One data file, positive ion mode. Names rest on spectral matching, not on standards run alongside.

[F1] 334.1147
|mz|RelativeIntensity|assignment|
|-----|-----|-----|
|163.0753|14.0|C10H11O2+|
|191.0699|15.6|C11H11O3+|
|193.0497|13.9|C10H9O4+|
|207.0652|24.9|C11H11O4+|
|209.0806|12.9|C11H13O4+|
|211.0601|14.6|C10H11O5+|
|225.0760|15.7|C11H13O5+|
|235.0604|36.5|C12H11O5+ loss of CH9NO4|
|235.0960|13.4||
|253.0345|18.1|C11H9O7+ loss of C2H11NO2|
|253.0710|61.6|C12H13O6+ loss of CH7NO3|
|253.1064|12.8||
|263.0552|22.7|C13H11O6+ loss of H9NO3|
|263.0914|14.4||
|271.0816|38.5|C12H15O7+ loss of CH5NO2|
|281.0301|17.4||
|281.0660|62.5|C13H13O7+ loss of 2 H2O + NH3|
|281.1021|25.9||
|299.0400|30.8||
|299.0763|100.0|C13H15O8+ loss of H2O + NH3|
|299.1122|28.9||
|317.0869|30.9|C13H17O9+ loss of NH3|
-> C13H20NO9+; most likely C13H16O9 as [M+NH4]+. No structure assigned. Estimated probability 0.97. Eluted at 1.2 min.

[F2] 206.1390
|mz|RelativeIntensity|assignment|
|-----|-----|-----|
|55.0545|4.5|C4H7+|
|59.0493|0.8||
|70.0651|1.6|C4H8N+|
|83.0492|2.8|C5H7O+|
|88.0758|9.7|C4H10NO+|
|101.0600|12.1|C5H9O2+|
|106.0865|21.2|C4H12NO2+|
|113.9638|1.1||
|125.9609|0.6||
|126.0912|0.8||
|141.9587|0.7||
|144.1016|0.8||
|159.9691|0.8||
|164.9424|0.7||
|188.1277|7.4|C9H18NO3+ loss of H2O|
|206.1385|100.0|precursor|
-> C9H20NO4+; most likely C9H19NO4 as [M+H]+. No structure assigned. Estimated probability 0.90. Eluted at 1.1 min.
Chance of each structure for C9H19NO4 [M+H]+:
  4-[bis(2-hydroxyethyl)amino]pentanoic acid, CC(CCC(=O)O)N(CCO)CCO, p=18%
  5-[bis(2-hydroxyethyl)amino]pentanoic acid, O=C(O)CCCCN(CCO)CCO, p=9%
  none of these, p=73%

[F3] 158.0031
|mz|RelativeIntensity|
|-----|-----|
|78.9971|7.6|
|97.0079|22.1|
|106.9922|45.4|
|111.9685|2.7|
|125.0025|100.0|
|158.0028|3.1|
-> Not annotated. Eluted at 0.7 min.

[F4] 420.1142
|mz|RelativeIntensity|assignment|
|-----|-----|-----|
|71.0856|34.7|C5H11+|
|149.0237|22.0|C8H5O3+|
|231.0650|22.1|C13H11O4+|
|247.0609|19.0|C13H11O5+|
|275.0552|24.2|C14H11O6+|
|277.0716|24.0|C14H13O6+|
|293.0660|38.1|C14H13O7+|
|303.0499|36.9|C15H11O7+|
|303.0862|18.3||
|321.0607|71.7|C15H13O8+ loss of CH9NO4|
|321.0976|25.1||
|339.0345|33.2|C14H11O10+ loss of C2H11NO2|
|339.0715|71.3|C15H15O9+ loss of CH7NO3|
|339.1085|27.6||
|349.0553|49.9|C16H13O9+ loss of H9NO3|
|349.0927|26.4||
|357.0821|33.7|C15H17O10+ loss of CH5NO2|
|367.0279|18.3||
|367.0662|100.0|C16H15O10+ loss of 2 H2O + NH3|
|367.1038|41.3||
|385.0375|20.9||
|385.0762|88.6|C16H17O11+ loss of H2O + NH3|
-> C16H22NO12+; most likely C16H18O12 as [M+NH4]+. No structure assigned. Estimated probability 0.97. Eluted at 1.2 min.

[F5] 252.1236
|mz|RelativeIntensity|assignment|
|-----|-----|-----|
|60.0808|1.8||
|99.0443|1.9||
|101.0601|3.5||
|104.1073|3.0||
|117.0550|3.9||
|136.0617|100.0|C4H10NO4+|
|152.0707|1.8||
|164.0700|2.2||
|178.0859|2.2||
|188.0709|1.8||
|190.0863|1.9||
|192.0657|1.9||
|193.0857|5.2|C11H13O3+ loss of C2H5NO|
|206.0801|5.2|C11H12NO3+ loss of C2H6O|
|206.1155|2.1||
|208.0608|1.3||
|217.1072|1.9||
|224.0927|1.8||
|234.0400|2.8||
|234.0749|8.1||
|234.1126|14.9|C13H16NO3+ loss of H2O|
|252.1236|72.3|precursor|
-> Best ion formula, uncertain: C13H18NO4+. Estimated probability 0.79. Eluted at 1.2 min.

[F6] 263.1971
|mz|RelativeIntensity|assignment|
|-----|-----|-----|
|55.0544|1.1||
|59.0493|2.1||
|72.0444|5.3|C3H6NO+|
|81.0699|1.6||
|98.0967|10.1|C6H12N+|
|114.0915|3.4||
|116.1072|4.0|C6H14NO+|
|130.0862|44.5|C6H12NO2+|
|138.1274|1.4||
|156.1383|20.8|C9H18NO+|
|174.1488|100.0|C9H20NO2+ loss of C3H7NO2|
|189.0535|1.5||
|217.0472|1.4||
|217.0979|1.2||
|219.0768|1.1||
|219.1129|1.7||
|235.1083|1.1||
|245.0538|1.6||
|245.0937|4.7||
|245.1312|1.4||
|263.1965|36.8|precursor|
-> C12H27N2O4+; most likely C12H26N2O4 as [M+H]+. No structure assigned. Estimated probability 0.98. Eluted at 1.2 min.

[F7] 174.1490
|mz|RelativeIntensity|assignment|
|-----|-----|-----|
|55.0545|0.9|C4H7+|
|56.0497|0.7|C3H6N+|
|58.0653|1.0|C3H8N+|
|59.0493|3.7|C3H7O+|
|69.0698|0.7|C5H9+|
|70.0649|0.8|C4H8N+|
|81.0699|1.2|C6H9+ loss of C3H11NO2|
|86.0603|1.0|C4H8NO+ loss of C5H12O|
|96.0809|0.8|C6H10N+ loss of C3H10O2|
|98.0967|13.7|C6H12N+ loss of C3H8O2|
|114.0552|0.9||
|114.0915|1.5|C6H12NO+ loss of C3H8O|
|116.1072|6.8|C6H14NO+ loss of C3H6O|
|138.1277|1.2|C9H16N+ loss of 2 H2O|
|156.1030|0.6||
|156.1383|11.2|C9H18NO+ loss of H2O|
|174.1487|100.0|precursor|
-> The ion is C9H20NO2+. Estimated probability 1.00. Eluted at 1.1 min.

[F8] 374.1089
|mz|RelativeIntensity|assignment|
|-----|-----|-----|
|203.0704|15.2|C12H11O3+|
|231.0653|16.7|C13H11O4+|
|233.0457|12.5|C12H9O5+|
|233.0816|12.1|C13H13O4+|
|247.0605|26.7|C13H11O5+|
|249.0769|13.5|C13H13O5+|
|265.0706|17.5|C13H13O6+|
|275.0555|36.7|C14H11O6+ loss of CH9NO4|
|275.0917|12.7||
|279.0513|12.7|C13H11O7+ loss of C2H9NO3|
|293.0663|45.9|C14H13O7+ loss of CH7NO3|
|293.1026|12.0||
|303.0509|22.6|C15H11O7+ loss of H9NO3|
|303.0869|12.2||
|311.0774|36.8|C14H15O8+ loss of CH5NO2|
|321.0611|57.1|C15H13O8+ loss of 2 H2O + NH3|
|321.0974|30.1||
|339.0338|21.3||
|339.0721|100.0|C15H15O9+ loss of H2O + NH3|
|339.1086|34.2||
|357.0826|47.4|C15H17O10+ loss of NH3|
|357.1186|13.0||
-> C15H20NO10+; most likely C15H16O10 as [M+NH4]+. No structure assigned. Estimated probability 0.98. Eluted at 1.3 min.

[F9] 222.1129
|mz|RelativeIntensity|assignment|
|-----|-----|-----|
|58.0653|31.0|C3H8N+|
|59.0731|3.4||
|60.0809|1.2||
|87.0443|0.9||
|91.0544|7.4|C7H7+|
|107.0495|0.9||
|118.0412|2.4||
|119.0493|31.3|C8H7O+|
|135.0439|8.5|C8H7O2+ loss of C4H9NO|
|163.0389|10.5|C9H7O3+ loss of C3H9N|
|163.0752|0.6||
|178.1225|35.4|C11H16NO+ loss of CO2|
|222.1125|100.0|precursor|
-> The ion is C12H16NO3+. Estimated probability 1.00. Eluted at 0.6 min.
Chance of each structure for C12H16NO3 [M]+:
  C[N+](C)(C)CC(=O)c1ccc(C(=O)O)cc1 (in silico), p=9%
  C[N+](C)(C)C(C(=O)O)C(=O)c1ccccc1 (in silico), p=7%
  none of these, p=84%

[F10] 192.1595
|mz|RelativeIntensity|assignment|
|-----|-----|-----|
|55.0544|1.1||
|56.0496|0.8||
|58.0652|1.1||
|59.0492|4.4|C3H7O+|
|69.0698|1.1||
|70.0650|0.9||
|81.0699|1.5|C6H9+|
|86.0600|0.8||
|96.0809|1.0|C6H10N+ loss of C3H12O3|
|98.0965|18.8|C6H12N+ loss of C3H10O3|
|114.0913|2.1|C6H12NO+ loss of C3H10O2|
|116.1070|8.3|C6H14NO+ loss of C3H8O2|
|134.1173|1.0||
|138.1273|1.4|C9H16N+ loss of 3 H2O|
|156.1380|15.6|C9H18NO+ loss of 2 H2O|
|174.1484|61.2|C9H20NO2+ loss of H2O|
|192.1587|100.0|precursor|
-> Putatively Triisopropanolamine (C9H21NO3, [M+H]+): CC(O)CN(CC(C)O)CC(C)O. Eluted at 1.1 min.

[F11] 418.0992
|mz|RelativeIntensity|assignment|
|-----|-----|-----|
|245.0441|19.2|C13H9O5+|
|247.0602|19.6|C13H11O5+|
|273.0394|18.9|C14H9O6+|
|275.0554|21.2|C14H11O6+|
|291.0500|31.5|C14H11O7+|
|291.0870|17.8|C15H15O6+|
|293.0670|17.2|C14H13O7+|
|301.0708|17.6||
|319.0451|48.6|C15H11O8+ loss of CH9NO4|
|319.0818|30.2||
|337.0561|68.1|C15H13O9+ loss of CH7NO3|
|337.0919|38.4||
|347.0417|28.1|C16H11O9+ loss of H9NO3|
|347.0720|29.1||
|347.1132|16.0||
|355.0661|32.6|C15H15O10+ loss of CH5NO2|
|355.1030|16.5||
|365.0501|83.4|C16H13O10+ loss of 2 H2O + NH3|
|365.0877|62.6||
|383.0599|100.0|C16H15O11+ loss of H2O + NH3|
|383.0989|54.9||
|401.0699|37.0|C16H17O12+ loss of NH3|
-> C16H20NO12+; most likely C16H16O12 as [M+NH4]+. No structure assigned. Estimated probability 0.98. Eluted at 1.2 min.

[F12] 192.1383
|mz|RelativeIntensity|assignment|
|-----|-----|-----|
|58.0653|13.2|C3H8N+|
|105.0702|9.4|C8H9+ loss of C4H9NO|
|133.0647|49.3|C9H9O+ loss of C3H9N|
|168.9397|0.5||
|192.1380|100.0|precursor|
-> The ion is C12H18NO+. Estimated probability 0.91. Eluted at 0.6 min.
Chance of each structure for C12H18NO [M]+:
  (4-acetylphenyl)methyl-trimethylazanium, CC(=O)c1ccc(C[N+](C)(C)C)cc1, p=30%
  none of these, p=70%

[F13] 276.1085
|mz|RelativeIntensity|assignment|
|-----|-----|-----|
|60.0446|1.4||
|81.0334|1.6||
|84.0445|4.5|C4H6NO+|
|96.0447|4.4|C5H6NO+|
|97.0288|2.2||
|98.0603|6.6|C5H8NO+|
|109.0287|2.7||
|126.0550|20.9|C6H8NO2+|
|127.0391|2.5||
|138.0548|100.0|C7H8NO2+|
|144.0656|25.0|C6H10NO3+|
|168.0654|24.4|C8H10NO3+|
|186.0759|19.1|C8H12NO4+ loss of C3H6O3|
|195.0648|1.0||
|213.0754|1.2||
|223.0599|1.1||
|241.0706|2.2||
|259.0820|1.3||
-> The ion is C11H18NO7+. Estimated probability 1.00. Eluted at 1.4 min.

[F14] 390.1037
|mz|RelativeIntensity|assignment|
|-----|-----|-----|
|219.0650|15.2|C12H11O4+|
|235.0609|13.2|C12H11O5+|
|245.0435|12.8|C13H9O5+|
|247.0604|14.4|C13H11O5+|
|263.0554|23.2|C13H11O6+|
|265.0708|12.3|C13H13O6+|
|273.0402|14.1|C14H9O6+|
|273.0763|11.0||
|281.0662|19.4|C13H13O7+|
|291.0504|40.6|C14H11O7+ loss of CH9NO4|
|291.0868|25.4||
|309.0612|64.4|C14H13O8+ loss of CH7NO3|
|309.0973|26.3||
|319.0456|21.2|C15H11O8+ loss of H9NO3|
|319.0822|20.1||
|327.0714|35.4|C14H15O9+ loss of CH5NO2|
|337.0558|77.1|C15H13O9+ loss of 2 H2O + NH3|
|337.0927|40.7||
|355.0664|100.0|C15H15O10+ loss of H2O + NH3|
|355.1035|45.8||
|373.0736|38.8||
|373.1200|14.8||
-> C15H20NO11+; most likely C15H16O11 as [M+NH4]+. No structure assigned. Estimated probability 1.00. Eluted at 1.2 min.

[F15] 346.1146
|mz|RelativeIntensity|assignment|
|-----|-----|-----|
|175.0750|13.7|C11H11O2+|
|177.0544|10.7|C10H9O3+|
|203.0699|11.8|C12H11O3+|
|219.0657|20.6|C12H11O4+|
|221.0806|12.3|C12H13O4+|
|237.0762|14.8|C12H13O5+|
|247.0605|24.7|C13H11O5+ loss of CH9NO4|
|247.0957|11.0||
|265.0354|13.1|C12H9O7+ loss of C2H11NO2|
|265.0710|47.1|C13H13O6+ loss of CH7NO3|
|275.0554|13.6|C14H11O6+ loss of H9NO3|
|283.0454|11.6|C12H11O8+ loss of C2H9NO|
|283.0817|31.6|C13H15O7+ loss of CH5NO2|
|293.0303|12.2||
|293.0661|53.8|C14H13O7+ loss of 2 H2O + NH3|
|293.1021|24.1||
|311.0399|32.7||
|311.0766|100.0|C14H15O8+ loss of H2O + NH3|
|311.1126|24.0||
|329.0497|15.3||
|329.0876|44.6|C14H17O9+ loss of NH3|
|329.1234|11.0||
-> C14H20NO9+; most likely C14H16O9 as [M+NH4]+. No structure assigned. Estimated probability 0.96. Eluted at 1.2 min.

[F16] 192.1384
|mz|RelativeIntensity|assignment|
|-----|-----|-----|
|58.0654|13.4|C3H8N+|
|105.0702|9.5|C8H9+ loss of C4H9NO|
|109.9035|0.8||
|133.0648|46.7|C9H9O+ loss of C3H9N|
|168.9395|2.3||
|192.1382|100.0|precursor|
-> The ion is C12H18NO+. Estimated probability 0.91. Eluted at 0.1 min.
Chance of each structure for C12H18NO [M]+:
  (4-acetylphenyl)methyl-trimethylazanium, CC(=O)c1ccc(C[N+](C)(C)C)cc1, p=30%
  none of these, p=70%

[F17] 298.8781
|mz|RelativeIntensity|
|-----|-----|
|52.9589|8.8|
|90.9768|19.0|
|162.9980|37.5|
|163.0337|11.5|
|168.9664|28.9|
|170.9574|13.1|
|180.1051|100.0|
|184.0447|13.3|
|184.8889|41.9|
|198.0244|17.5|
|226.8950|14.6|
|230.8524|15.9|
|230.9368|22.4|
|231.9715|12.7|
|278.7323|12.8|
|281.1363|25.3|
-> No confident match or formula. Eluted at 0.8 min.

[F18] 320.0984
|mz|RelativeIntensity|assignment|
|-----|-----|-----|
|149.0602|14.4|C9H9O2+|
|153.0550|14.9|C8H9O3+|
|165.0548|13.1|C9H9O3+|
|167.0705|15.5|C9H11O3+|
|179.0702|13.0|C10H11O3+|
|193.0498|29.0|C10H9O4+|
|195.0647|19.2|C10H11O4+|
|197.0441|17.3|C9H9O5+|
|211.0603|31.2|C10H11O5+|
|221.0452|30.2|C11H9O5+ loss of CH9NO4|
|221.0802|23.7||
|239.0552|72.5|C11H11O6+ loss of CH7NO3|
|239.0915|26.2||
|249.0398|15.3|C12H9O6+ loss of H9NO3|
|249.0761|26.3||
|257.0657|50.7|C11H13O7+ loss of CH5NO2|
|267.0503|62.6|C12H11O7+ loss of 2 H2O + NH3|
|267.0866|46.8||
|285.0608|100.0|C12H13O8+ loss of H2O + NH3|
|285.0969|58.4||
|303.0712|40.8|C12H15O9+ loss of NH3|
|303.1070|18.9||
-> C12H18NO9+; most likely C12H14O9 as [M+NH4]+. No structure assigned. Estimated probability 0.97. Eluted at 1.2 min.

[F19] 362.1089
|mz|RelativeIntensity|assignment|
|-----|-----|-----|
|191.0698|15.1|C11H11O3+|
|193.0490|11.3|C10H9O4+|
|207.0650|16.8|C11H11O4+|
|217.0499|10.9|C12H9O4+|
|219.0651|17.8|C12H11O4+|
|221.0456|12.3|C11H9O5+|
|235.0603|27.5|C12H11O5+|
|237.0768|9.6|C12H13O5+|
|253.0712|16.3|C12H13O6+|
|263.0554|34.6|C13H11O6+ loss of CH9NO4|
|263.0915|17.5||
|267.0502|10.2|C12H11O7+ loss of C2H9NO3|
|281.0660|64.2|C13H13O7+ loss of CH7NO3|
|281.1021|17.0||
|291.0504|23.6|C14H11O7+ loss of H9NO3|
|291.0866|12.8||
|299.0767|33.0|C13H15O8+ loss of CH5NO2|
|309.0612|77.3|C14H13O8+ loss of 2 H2O + NH3|
|309.0971|26.0||
|327.0716|100.0|C14H15O9+ loss of H2O + NH3|
|327.1084|36.3||
|345.0819|29.1|C14H17O10+ loss of NH3|
-> C14H20NO10+; most likely C14H16O10 as [M+NH4]+. No structure assigned. Estimated probability 1.00. Eluted at 1.2 min.

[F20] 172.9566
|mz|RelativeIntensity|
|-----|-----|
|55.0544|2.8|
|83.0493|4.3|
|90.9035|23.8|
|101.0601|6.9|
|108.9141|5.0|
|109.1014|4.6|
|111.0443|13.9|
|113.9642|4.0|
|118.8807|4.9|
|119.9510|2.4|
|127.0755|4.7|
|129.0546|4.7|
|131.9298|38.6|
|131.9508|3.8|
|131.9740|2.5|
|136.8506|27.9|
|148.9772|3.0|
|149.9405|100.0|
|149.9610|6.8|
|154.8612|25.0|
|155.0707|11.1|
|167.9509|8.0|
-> Unassigned. Eluted at 0.9 min.

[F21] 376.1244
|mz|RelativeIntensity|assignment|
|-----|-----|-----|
|233.0455|14.7|C12H9O5+|
|233.0821|17.1|C13H13O4+|
|235.0601|17.9|C12H11O5+|
|249.0398|18.1|C12H9O6+|
|249.0757|24.8|C13H13O5+|
|259.0604|19.7|C14H11O5+|
|267.0511|18.8|C12H11O7+|
|277.0350|27.4|C13H9O7+ loss of C2H13NO3|
|277.0712|42.1|C14H13O6+ loss of CH9NO4|
|295.0451|49.8|C13H11O8+ loss of C2H11NO2|
|295.0817|66.6|C14H15O7+ loss of CH7NO3|
|305.0660|29.6|C15H13O7+ loss of H9NO3|
|313.0560|28.6|C13H13O9+ loss of C2H9NO|
|313.0923|28.3|C14H17O8+ loss of CH5NO2|
|323.0397|45.1||
|323.0767|84.5|C15H15O8+ loss of 2 H2O + NH3|
|323.1134|23.5||
|341.0500|74.1||
|341.0874|100.0|C15H17O9+ loss of H2O + NH3|
|341.1240|17.1||
|359.0609|28.9||
|359.0977|29.8|C15H19O10+ loss of NH3|
-> C15H22NO10+; most likely C15H18O10 as [M+NH4]+. No structure assigned. Estimated probability 0.97. Eluted at 1.2 min.

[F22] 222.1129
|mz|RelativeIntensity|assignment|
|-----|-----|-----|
|58.0654|31.7|C3H8N+|
|59.0732|3.8||
|60.0810|0.8||
|87.0442|0.9||
|91.0545|8.7|C7H7+|
|107.0495|0.9||
|118.0414|2.2||
|119.0493|34.8|C8H7O+|
|135.0441|7.8|C8H7O2+ loss of C4H9NO|
|163.0390|11.9|C9H7O3+ loss of C3H9N|
|163.0755|0.6||
|178.1226|37.8|C11H16NO+ loss of CO2|
|222.1127|100.0|precursor|
-> The ion is C12H16NO3+. Estimated probability 1.00. Eluted at 0.2 min.
Chance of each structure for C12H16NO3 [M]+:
  C[N+](C)(C)CC(=O)c1ccc(C(=O)O)cc1 (in silico), p=9%
  C[N+](C)(C)C(C(=O)O)C(=O)c1ccccc1 (in silico), p=7%
  none of these, p=84%

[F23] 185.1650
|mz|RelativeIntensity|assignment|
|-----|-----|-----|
|58.0653|9.9|C3H8N+|
|81.0700|1.3||
|83.0492|0.8||
|84.0808|1.1||
|84.9598|2.7||
|94.0655|0.7||
|112.0759|33.8|C6H10NO+ loss of C4H11N|
|114.9566|1.5||
|115.9641|1.1||
|116.9720|1.8||
|117.9799|4.9||
|123.1169|25.7|C9H15+ loss of CH6N2O|
|132.9669|1.2||
|133.9743|0.5||
|143.9963|0.7||
|161.9697|1.5||
|167.0815|0.7||
|168.1382|10.2|C10H18NO+ loss of NH3|
|185.1646|100.0|precursor|
-> The ion is C10H21N2O+. Estimated probability 1.00. Eluted at 1.1 min.

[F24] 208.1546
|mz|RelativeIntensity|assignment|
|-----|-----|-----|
|55.0545|0.8||
|56.0497|0.8||
|58.0654|1.0||
|59.0493|4.1|C3H7O+|
|69.0699|0.6||
|70.0652|10.3|C4H8N+|
|74.0601|3.6|C3H8NO+|
|79.0542|0.6||
|86.0965|1.0||
|88.0758|6.0|C4H10NO+|
|94.0653|0.7||
|96.0810|2.6|C6H10N+|
|104.0704|0.5||
|114.0915|1.5|C6H12NO+ loss of C3H10O3|
|132.1019|4.9|C6H14NO2+ loss of C3H8O2|
|146.1176|25.4|C7H16NO2+ loss of C2H6O2|
|149.0598|1.2||
|150.1125|7.9|C6H16NO3+ loss of C3H6O|
|208.1542|100.0|precursor|
-> The ion is C9H22NO4+. Estimated probability 1.00. Eluted at 1.1 min.
Chance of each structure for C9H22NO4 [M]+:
  tris(2-hydroxyethyl)-(2-hydroxypropyl)azanium, CC(O)C[N+](CCO)(CCO)CCO, p=19%
  none of these, p=81%

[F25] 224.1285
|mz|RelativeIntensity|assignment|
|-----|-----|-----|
|58.0653|9.6|C3H8N+|
|60.0809|5.0|C3H10N+|
|72.9371|1.0||
|79.0543|6.0|C6H7+|
|91.0544|3.2|C7H7+|
|93.0701|18.0|C7H9+|
|113.9639|5.2||
|119.0493|4.5|C8H7O+|
|121.0649|14.2|C8H9O+|
|131.9743|1.4||
|141.9586|4.9||
|155.9747|1.3||
|156.9825|0.8||
|159.9691|5.7||
|165.0546|32.4|C9H9O3+ loss of C3H9N|
|177.9558|1.0||
|182.9020|0.7||
|182.9545|0.6||
|183.9239|0.9||
|200.9723|2.2||
|206.1172|0.6||
|224.1282|100.0|precursor|
-> The ion is C12H18NO3+. Estimated probability 1.00. Eluted at 0.7 min.

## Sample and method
Species named by the depositors: Cyanobacteria
Mass spectrometer: Q Exactive
Preparation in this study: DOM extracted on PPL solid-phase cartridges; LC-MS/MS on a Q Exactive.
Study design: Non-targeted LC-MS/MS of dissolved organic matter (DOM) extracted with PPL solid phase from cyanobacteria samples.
Material: dissolved organic matter PPL extract
Extract: PPL solid phase extraction
Dataset: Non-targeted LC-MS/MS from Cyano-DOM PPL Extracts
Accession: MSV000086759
